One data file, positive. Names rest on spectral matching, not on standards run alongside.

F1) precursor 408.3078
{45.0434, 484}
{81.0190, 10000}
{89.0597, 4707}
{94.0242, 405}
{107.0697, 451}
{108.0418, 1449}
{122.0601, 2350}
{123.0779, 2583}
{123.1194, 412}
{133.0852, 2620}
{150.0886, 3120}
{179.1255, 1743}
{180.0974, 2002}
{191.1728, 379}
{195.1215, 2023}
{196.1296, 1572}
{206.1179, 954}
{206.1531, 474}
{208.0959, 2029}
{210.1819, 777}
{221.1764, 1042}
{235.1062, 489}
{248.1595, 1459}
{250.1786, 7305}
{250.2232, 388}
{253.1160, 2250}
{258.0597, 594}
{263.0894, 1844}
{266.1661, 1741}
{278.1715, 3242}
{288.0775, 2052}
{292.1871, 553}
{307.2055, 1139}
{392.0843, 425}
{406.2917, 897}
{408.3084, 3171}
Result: No annotation. tR 20.4 min.

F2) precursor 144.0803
{41.0374, 339}
{44.0499, 345} (C2H6N+)
{56.0489, 561} (C3H6N+)
{85.0291, 527}
{89.0380, 129}
{91.0520, 710}
{102.0539, 327}
{113.0439, 108}
{115.0539, 834} (C9H7+)
{116.0532, 306}
{117.0695, 4233} (C9H9+)
{127.0541, 1074} (C10H7+)
{128.0500, 1006} (C9H6N+)
{129.0744, 192}
{142.0644, 309}
{144.0805, 10000} (C10H10N+ (precursor))
Result: Ion formula C10H10N+; adduct and structure open. tR 20.5 min.

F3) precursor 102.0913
{44.0504, 234}
{58.0655, 10000} (C3H8N+)
{59.0733, 8535}
{102.0910, 1802} (C5H12NO+ (precursor))
Result: Ion formula C5H12NO+; adduct and structure open. May be an in-source fragment. tR 20.6 min.

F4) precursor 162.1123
{41.0391, 356}
{43.0187, 5674} (C2H3O+)
{57.0340, 1384} (C3H5O+)
{58.0654, 257}
{59.0734, 447}
{60.0815, 9419} (C3H10N+)
{85.0288, 6753} (C4H5O2+)
{102.0916, 4377} (C5H12NO+)
{103.0394, 10000} (C4H7O3+)
{162.1122, 5195} (C7H16NO3+ (precursor))
Result: Ion formula C7H16NO3+; adduct and structure open. tR 20.6 min.

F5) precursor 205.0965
{74.0235, 347} (C2H4NO2+)
{117.0683, 461}
{118.0649, 4944} (C8H8N+ (piece *c1c[nH]c2ccccc12))
{130.0645, 364} (C9H8N+ indolylmethyl (quinolinium))
{132.0809, 1091} (C9H10N+ (piece *Cc1c[nH]c2ccccc12))
{142.0623, 709}
{143.0711, 288}
{144.0802, 1678} (C10H10N+)
{146.0598, 10000} (C9H8NO+)
{159.0901, 1005}
{160.0743, 334}
{170.0602, 1038} (C11H8NO+)
{188.0700, 2338} (C11H10NO2+)
Result: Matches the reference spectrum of Tryptophan. Formula C11H12N2O2, ion [M+H]+, structure NC(Cc1c[nH]c2ccccc12)C(=O)O. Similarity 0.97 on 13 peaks. tR 20.6 min.

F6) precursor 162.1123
{41.0392, 395}
{43.0185, 5522} (C2H3O+)
{57.0338, 1327} (C3H5O+)
{58.0654, 247}
{59.0733, 445}
{60.0814, 9609} (C3H10N+)
{85.0286, 6938} (C4H5O2+)
{102.0914, 4263} (C5H12NO+)
{103.0392, 10000} (C4H7O3+)
{162.1121, 5049} (C7H16NO3+ (precursor))
Result: Ion formula C7H16NO3+; adduct and structure open. Likely class: Organonitrogen compounds. tR 20.6 min.

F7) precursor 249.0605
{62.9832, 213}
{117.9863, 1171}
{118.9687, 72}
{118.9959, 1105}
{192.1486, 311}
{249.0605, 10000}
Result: Unknown. tR 20.6 min.

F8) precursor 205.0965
{74.0244, 205} (C2H4NO2+)
{117.0713, 448}
{118.0650, 5605} (C8H8N+ (piece *c1c[nH]c2ccccc12))
{130.0630, 264}
{132.0804, 1995} (C9H10N+ (piece *Cc1c[nH]c2ccccc12))
{142.0645, 692} (C10H8N+)
{143.0739, 569}
{144.0434, 288} (C9H6NO+)
{144.0798, 2111} (C10H10N+)
{146.0595, 10000} (C9H8NO+)
{159.0912, 613} (C10H11N2+ tryptophan immonium)
{160.0743, 352}
{170.0588, 1484} (C11H8NO+)
{188.0690, 2244}
Result: [M+H]+, C11H12N2O2, NC(Cc1c[nH]c2ccccc12)C(=O)O, Tryptophan [level 2]. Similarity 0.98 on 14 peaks. tR 20.6 min.

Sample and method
Species: Homo sapiens
Mass spectrometer: 6545 Q-TOF LC/MS
Sample: dose: 12 uL injection
Title: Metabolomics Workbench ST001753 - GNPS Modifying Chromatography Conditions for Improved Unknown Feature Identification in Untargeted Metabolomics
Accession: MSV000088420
